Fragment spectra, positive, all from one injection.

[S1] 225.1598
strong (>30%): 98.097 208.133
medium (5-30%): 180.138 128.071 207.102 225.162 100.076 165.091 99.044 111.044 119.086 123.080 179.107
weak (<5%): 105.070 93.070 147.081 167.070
The ion is C12H21N2O2+. Confidence 0.99. Retention 4.5 min.
Fragment ions: 93.070 C7H9+; 98.097 C6H12N+; 99.044 C5H7O2+; 100.076 C5H10NO+; 105.070 C8H9+; 111.044 C6H7O2+; 119.086 C9H11+; 123.080 C8H11O+; 128.071 C6H10NO2+ loss of C6H11N; 147.081 C10H11O+ loss of C2H10N2O; 165.091 C10H13O2+ loss of C2H8N2; 179.107 C11H15O2+ loss of CH6N2; 180.138 C11H18NO+ loss of CH3NO; 208.133 C12H18NO2+ loss of NH3; 225.162 C12H21N2O2+ precursor

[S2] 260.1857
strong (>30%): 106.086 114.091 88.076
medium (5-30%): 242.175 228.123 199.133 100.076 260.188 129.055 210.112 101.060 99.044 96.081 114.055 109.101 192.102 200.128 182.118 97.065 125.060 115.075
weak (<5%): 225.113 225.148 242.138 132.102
The ion is C13H26NO4+. Confidence 1.00. Retention 4.4 min.
Fragment ions: 88.076 C4H10NO+; 96.081 C6H10N+; 97.065 C6H9O+; 99.044 C5H7O2+; 100.076 C5H10NO+; 101.060 C5H9O2+; 106.086 C4H12NO2+; 109.101 C8H13+; 114.055 C5H8NO2+; 114.091 C6H12NO+; 115.075 C6H11O2+; 125.060 C7H9O2+; 129.055 C6H9O3+; 132.102 C6H14NO2+; 182.118 C10H16NO2+ loss of C3H10O2; 199.133 C11H19O3+ loss of C2H7NO; 200.128 C10H18NO3+ loss of C3H8O; 225.148 C13H21O3+ loss of H2O + NH3; 242.175 C13H24NO3+ loss of H2O; 260.188 C13H26NO4+ precursor

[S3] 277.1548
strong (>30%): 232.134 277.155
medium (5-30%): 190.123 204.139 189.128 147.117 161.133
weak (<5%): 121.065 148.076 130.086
Likely formula C15H20N2O3 ([M+H]+, ion C15H21N2O3+). Confidence 0.88. Retention 4.5 min.
Fragment ions: 121.065 C8H9O+; 130.086 C6H12NO2+; 147.117 C11H15+; 148.076 C9H10NO+; 161.133 C12H17+; 189.128 C13H17O+ loss of C2H4N2O2; 190.123 C12H16NO+ loss of C3H5NO2; 204.139 C13H18NO+ loss of C2H3NO2; 232.134 C14H18NO2+ loss of CH3NO; 277.155 C15H21N2O3+ precursor

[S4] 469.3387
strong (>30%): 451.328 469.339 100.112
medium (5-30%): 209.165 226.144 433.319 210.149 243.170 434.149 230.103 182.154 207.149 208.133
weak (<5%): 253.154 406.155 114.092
Likely formula C24H44N4O5 ([M+H]+, ion C24H45N4O5+). Confidence 0.94. Retention 4.4 min.
Fragment ions: 100.112 C6H14N+; 114.092 C6H12NO+; 182.154 C11H20NO+; 207.149 C12H19N2O+; 208.133 C12H18NO2+; 209.165 C12H21N2O+; 210.149 C12H20NO2+; 226.144 C12H20NO3+; 230.103 C10H16NO5+; 243.170 C12H23N2O3+; 253.154 C13H21N2O3+; 451.328 C24H43N4O4+ loss of H2O; 469.339 C24H45N4O5+ precursor

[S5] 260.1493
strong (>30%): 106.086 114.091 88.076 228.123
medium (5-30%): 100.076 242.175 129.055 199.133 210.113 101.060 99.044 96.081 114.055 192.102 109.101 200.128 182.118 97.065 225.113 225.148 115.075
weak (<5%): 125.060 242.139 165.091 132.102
The ion is C12H22NO5+. Confidence 1.00. Retention 4.4 min.
Fragment ions: 88.076 C4H10NO+; 96.081 C6H10N+; 97.065 C6H9O+; 99.044 C5H7O2+; 100.076 C5H10NO+; 101.060 C5H9O2+; 106.086 C4H12NO2+; 109.101 C8H13+; 114.055 C5H8NO2+; 114.091 C6H12NO+; 115.075 C6H11O2+; 125.060 C7H9O2+; 129.055 C6H9O3+; 132.102 C6H14NO2+; 165.091 C10H13O2+ loss of C2H9NO3; 182.118 C10H16NO2+ loss of C2H6O3; 192.102 C11H14NO2+ loss of CH8O3; 199.133 C11H19O3+ loss of CH3NO2; 200.128 C10H18NO3+ loss of C2H4O2; 210.113 C11H16NO3+ loss of CH6O2; 225.113 C12H17O4+ loss of H2O + NH3; 228.123 C11H18NO4+ loss of CH4O; 242.139 C12H20NO4+ loss of H2O

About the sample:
Source given for the study: environmental samples
Acquired on: Q Exactive
Run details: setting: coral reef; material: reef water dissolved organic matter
Project: Moorea2021 Diel PearlJam Recharge
